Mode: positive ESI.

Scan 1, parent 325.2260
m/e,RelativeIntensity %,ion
81.0699,4,C6H9+
84.0809,7,C5H10N+
86.0964,100,C5H12N+
91.0542,49,C7H7+ benzyl/tropylium
233.1647,43,C14H21N2O+ loss of C7H8
325.2267,10,precursor
Assignment: [M]+ of C21H29N2O: Denatonium, CC[N+](CC)(CC(=O)Nc1c(C)cccc1C)Cc1ccccc1. Likely class: Carboxylic acids and derivatives. Confidence 0.90. Eluted at 280 s.
Ranked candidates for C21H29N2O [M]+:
- Denatonium, CC[N+](CC)(CC(=O)Nc1c(C)cccc1C)Cc1ccccc1, p=0.90
- none of these, p=0.10

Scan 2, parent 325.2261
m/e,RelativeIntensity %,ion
84.0808,7,C5H10N+
86.0964,100,C5H12N+
91.0542,47,C7H7+ benzyl/tropylium
233.1647,41,C14H21N2O+ loss of C7H8
325.2278,13,precursor
Assignment: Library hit: Denatonium; C21H29N2O; [M]+; CC[N+](CC)(CC(=O)Nc1c(C)cccc1C)Cc1ccccc1. (Organic acids and derivatives > Carboxylic acids and derivatives). Eluted at 268 s.

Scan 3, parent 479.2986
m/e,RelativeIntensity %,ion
85.0650,7,C5H9O+
99.0437,16,C5H7O2+
113.0600,7,C6H9O2+
133.1015,8,C10H13+
143.0712,9,C7H11O3+
145.1015,8,C11H13+
159.1161,7,C12H15+
177.0910,46,C11H13O2+
191.1061,33,C12H15O2+
251.1790,26,C19H23+
253.1945,18,C19H25+
269.1892,42,C19H25O+
271.2054,28,C19H27O+
283.1696,18,
287.2004,100,C19H27O2+
289.2161,10,C19H29O2+
301.1804,38,C19H25O3+
305.2110,11,C19H29O3+
403.2494,8,
425.2673,7,C27H37O4+ loss of 3 H2O
461.2905,12,C27H41O6+ loss of H2O
479.2969,30,precursor
Assignment: Composition C27H43O7+; not identified further. Confidence 0.94. Eluted at 306 s.

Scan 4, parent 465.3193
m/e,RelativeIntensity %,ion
85.0649,52,C5H9O+
109.0649,20,C7H9O+
113.0597,63,C6H9O2+
121.1015,12,C9H13+
125.0963,12,C8H13O+
143.1069,12,C8H15O2+
145.1013,11,C11H13+
159.1172,11,C12H15+
251.1794,33,C19H23+
253.1956,23,C19H25+
269.1895,88,
271.2052,52,C19H27O+
281.2260,28,
287.2008,100,C19H27O2+
289.2159,14,C19H29O2+
299.2365,18,C21H31O+
305.2115,18,C19H29O3+
389.2704,19,
393.2792,13,C27H37O2+ loss of H8O4
411.2874,26,
429.3011,19,C27H41O4+ loss of 2 H2O
447.3077,32,
Assignment: Composition C27H45O6+; not identified further. Confidence 0.99. Eluted at 306 s.

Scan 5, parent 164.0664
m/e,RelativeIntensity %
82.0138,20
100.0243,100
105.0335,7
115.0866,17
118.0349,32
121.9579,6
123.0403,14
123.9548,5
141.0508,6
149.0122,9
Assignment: Not annotated. Eluted at 324 s.

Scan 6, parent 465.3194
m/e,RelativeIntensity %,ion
85.0651,4,C5H9O+
109.0647,12,C7H9O+
113.0597,9,C6H9O2+
251.1799,17,C19H23+
253.1947,20,C19H25+
269.1899,48,
271.2052,42,C19H27O+
287.2005,100,C19H27O2+
289.2157,32,C19H29O2+
305.2119,41,C19H29O3+
447.3092,15,C27H43O5+ loss of H2O
465.3230,10,precursor
Assignment: Composition C27H45O6+; not identified further. Likely class: Steroids and steroid derivatives. Confidence 1.00. Eluted at 293 s.

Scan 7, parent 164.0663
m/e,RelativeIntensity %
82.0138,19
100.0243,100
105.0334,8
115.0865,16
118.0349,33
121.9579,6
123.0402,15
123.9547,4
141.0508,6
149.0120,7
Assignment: No confident match or formula. Eluted at 306 s.

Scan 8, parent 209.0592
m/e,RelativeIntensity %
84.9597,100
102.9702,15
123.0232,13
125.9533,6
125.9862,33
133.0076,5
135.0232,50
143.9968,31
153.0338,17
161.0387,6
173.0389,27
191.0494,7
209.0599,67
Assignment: Unassigned. Eluted at 306 s.

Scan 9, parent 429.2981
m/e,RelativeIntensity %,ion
67.0545,7,C5H7+
81.0698,8,C6H9+
85.0647,42,C5H9O+
93.0700,5,C7H9+
113.0594,41,C6H9O2+
121.1014,5,C9H13+
135.1167,5,C10H15+
145.1015,10,C11H13+
175.1122,6,C12H15O+
199.1483,5,C15H19+
209.1328,6,C16H17+
213.1631,5,C16H21+
251.1792,30,C19H23+
253.1955,7,C19H25+
269.1899,100,C19H25O+
281.2259,9,C21H29+
287.2000,61,C19H27O2+
315.2307,7,
353.2476,10,C24H33O2+ loss of C3H8O2
393.2818,6,
411.2900,25,C27H39O3+ loss of H2O
429.3007,18,precursor
Assignment: Composition C27H41O4+; not identified further. Likely class: Steroids and steroid derivatives. Confidence 1.00. Eluted at 305 s.

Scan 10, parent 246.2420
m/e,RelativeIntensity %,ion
74.0600,13,C3H8NO+
184.2058,9,C12H26N+ loss of C2H6O2
222.9932,6,
223.0671,9,
228.2322,80,C14H30NO+ loss of H2O
246.2426,100,precursor
Assignment: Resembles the [M+H]+ spectrum of N-(10-hydroxy-10-methylundecyl)acetamide (CC(=O)NCCCCCCCCCC(C)(C)O, m/z 244.2271); the precursor differs by +H2. So [M+H]+ of C14H31NO2. Likely change: two more hydrogens (a reduced form). The link is tentative. Eluted at 297 s.

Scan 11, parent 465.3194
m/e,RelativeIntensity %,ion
85.0648,8,C5H9O+
95.0490,4,C6H7O+
109.0648,13,C7H9O+
111.0442,5,C6H7O2+
113.0597,13,C6H9O2+
145.1012,7,C11H13+
147.1168,6,C11H15+
159.1165,5,C12H15+
251.1789,6,C19H23+
253.1949,23,C19H25+
269.1896,21,
271.2053,100,C19H27O+
287.2002,54,C19H27O2+
289.2157,52,C19H29O2+
305.2106,21,C19H29O3+
411.2869,6,
429.2993,6,C27H41O4+ loss of 2 H2O
447.3096,13,C27H43O5+ loss of H2O
Assignment: Composition C27H45O6+; not identified further. Confidence 0.99. Eluted at 299 s.

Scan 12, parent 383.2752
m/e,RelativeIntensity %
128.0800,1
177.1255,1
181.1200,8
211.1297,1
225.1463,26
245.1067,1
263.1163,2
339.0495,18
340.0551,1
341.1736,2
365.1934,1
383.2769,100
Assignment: No confident match or formula. Eluted at 263 s.

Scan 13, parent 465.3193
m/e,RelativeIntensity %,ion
85.0648,11,C5H9O+
113.0598,16,C6H9O2+
143.1068,5,C8H15O2+
145.1012,4,C11H13+
251.1794,19,C19H23+
269.1898,51,
271.2054,6,C19H27O+
281.2264,5,
287.2003,100,C19H27O2+
305.2108,77,C19H29O3+
389.2699,7,
393.2792,5,C27H37O2+ loss of H8O4
411.2872,5,
429.2995,5,C27H41O4+ loss of 2 H2O
447.3084,13,
Assignment: C27H45O6+; most likely C27H44O6 as [M+H]+. No structure assigned. Confidence 0.96. Eluted at 323 s.
Ranked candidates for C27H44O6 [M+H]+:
- atroviolacegenin, CC1C2C(CC3C4CC(O)C5CC(O)C(O)CC5(C)C4CCC32C)OC12CCC(CO)CO2, p=0.30
- none of these, p=0.70

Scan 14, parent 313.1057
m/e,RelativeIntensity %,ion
199.0385,4,C12H7O3+
217.0495,10,C12H9O4+ loss of C6H8O
253.0857,100,C16H13O3+ loss of C2H4O2
267.1013,9,C17H15O3+ loss of CH2O2
295.0961,21,C18H15O4+ loss of H2O
Assignment: Composition C18H17O5+; not identified further. Confidence 1.00. Eluted at 294 s.

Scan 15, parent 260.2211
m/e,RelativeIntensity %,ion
70.0652,10,C4H8N+
73.0285,14,C3H5O2+
88.0757,100,C4H10NO+
102.0551,10,C4H8NO2+
106.0864,22,C4H12NO2+
116.0706,40,C5H10NO2+
131.0019,7,
149.0125,20,
154.9419,8,
167.0227,7,
172.9529,16,
177.0067,14,
199.1693,53,C12H23O2+ loss of C2H7NO
242.2115,4,C14H28NO2+ loss of H2O
260.2219,83,precursor
Assignment: Composition C14H30NO3+; not identified further. Confidence 0.99. Eluted at 293 s.

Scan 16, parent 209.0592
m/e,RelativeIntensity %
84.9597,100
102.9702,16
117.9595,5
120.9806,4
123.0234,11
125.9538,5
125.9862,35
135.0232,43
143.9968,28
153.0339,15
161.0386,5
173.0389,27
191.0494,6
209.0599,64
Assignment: Not annotated. Eluted at 312 s.

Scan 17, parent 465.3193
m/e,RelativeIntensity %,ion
109.0649,17,C7H9O+
253.1950,33,C19H25+
271.2055,100,C19H27O+
287.2000,6,C19H27O2+
289.2161,7,C19H29O2+
Assignment: Composition C27H45O6+; not identified further. Confidence 0.99. Eluted at 264 s.

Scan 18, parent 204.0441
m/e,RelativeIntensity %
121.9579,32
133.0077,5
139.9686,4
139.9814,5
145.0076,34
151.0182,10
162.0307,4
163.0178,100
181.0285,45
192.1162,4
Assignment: Unassigned. Eluted at 273 s.

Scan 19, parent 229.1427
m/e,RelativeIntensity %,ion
55.0546,6,C4H7+
57.0338,9,C3H5O+
67.0543,9,C5H7+
69.0336,5,C4H5O+
71.0493,5,C4H7O+
85.0284,12,C4H5O2+
93.0698,17,C7H9+
95.0855,76,C7H11+
99.0440,4,C5H7O2+
101.0597,6,C5H9O2+
109.1012,36,C8H13+
113.0597,8,C6H9O2+
113.9634,5,
115.0866,13,
119.0855,27,C9H11+
137.0960,41,C9H13O+ loss of C3H8O3
155.1066,100,C9H15O2+ loss of C3H6O2
164.9844,19,
188.0009,7,
209.0598,12,
229.1433,42,precursor
Assignment: C12H21O4+; most likely C12H20O4 as [M+H]+. No structure assigned. Confidence 0.94. Eluted at 279 s.

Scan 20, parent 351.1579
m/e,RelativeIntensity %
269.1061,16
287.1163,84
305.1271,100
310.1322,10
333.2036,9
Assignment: Unassigned. Eluted at 303 s.

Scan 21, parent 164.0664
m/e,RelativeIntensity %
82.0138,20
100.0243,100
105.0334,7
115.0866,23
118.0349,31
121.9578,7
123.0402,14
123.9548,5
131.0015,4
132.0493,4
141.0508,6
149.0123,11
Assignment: Unknown. Eluted at 318 s.

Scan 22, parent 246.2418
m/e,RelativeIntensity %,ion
55.0546,5,C4H7+
62.0603,22,C2H8NO+
69.0700,14,C5H9+
74.0600,27,C3H8NO+
83.0856,14,C6H11+
97.1013,15,C7H13+
111.1168,9,C8H15+
228.2321,92,C14H30NO+ loss of H2O
246.2426,100,precursor
Assignment: Level 3: related to the [M+H]+ ion of N-(10-hydroxy-10-methylundecyl)acetamide, CC(=O)NCCCCCCCCCC(C)(C)O, with +H2 (+2.0157 Da). That gives C14H31NO2 ([M+H]+). The scaffold is a hypothesis. Eluted at 272 s.

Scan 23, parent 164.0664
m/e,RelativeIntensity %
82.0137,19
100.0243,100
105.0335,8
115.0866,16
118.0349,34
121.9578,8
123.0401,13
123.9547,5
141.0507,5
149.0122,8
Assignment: No annotation. Eluted at 275 s.

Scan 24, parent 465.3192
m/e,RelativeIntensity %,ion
85.0648,7,C5H9O+
109.0649,6,C7H9O+
113.0598,9,C6H9O2+
251.1800,6,C19H23+
253.1942,5,C19H25+
269.1898,35,
271.2048,16,C19H27O+
287.2003,100,C19H27O2+
289.2159,14,C19H29O2+
305.2120,9,C19H29O3+
389.2698,7,C24H37O4+ loss of C3H8O2
447.3111,10,C27H43O5+ loss of H2O
465.3199,5,precursor
Assignment: Composition C27H45O6+; not identified further. Likely class: Steroids and steroid derivatives. Confidence 1.00. Eluted at 276 s.

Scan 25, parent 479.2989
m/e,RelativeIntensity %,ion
99.0443,14,C5H7O2+
109.0646,5,C7H9O+
127.0394,4,C6H7O3+
131.0858,5,C10H11+
145.1013,4,C11H13+
157.1015,5,C12H13+
191.1067,100,C12H15O2+
251.1799,18,C19H23+
253.1967,4,
269.1903,35,C19H25O+
271.2055,18,C19H27O+
287.2004,22,C19H27O2+
289.2154,18,C19H29O2+
301.1784,4,
305.2106,13,C19H29O3+
425.2684,5,C27H37O4+ loss of 3 H2O
461.2884,5,C27H41O6+ loss of H2O
479.2964,16,precursor
Assignment: Composition C27H43O7+; not identified further. Confidence 0.95. Eluted at 313 s.

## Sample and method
Species: Ceratotherium simum
Instrument: Q Exactive
This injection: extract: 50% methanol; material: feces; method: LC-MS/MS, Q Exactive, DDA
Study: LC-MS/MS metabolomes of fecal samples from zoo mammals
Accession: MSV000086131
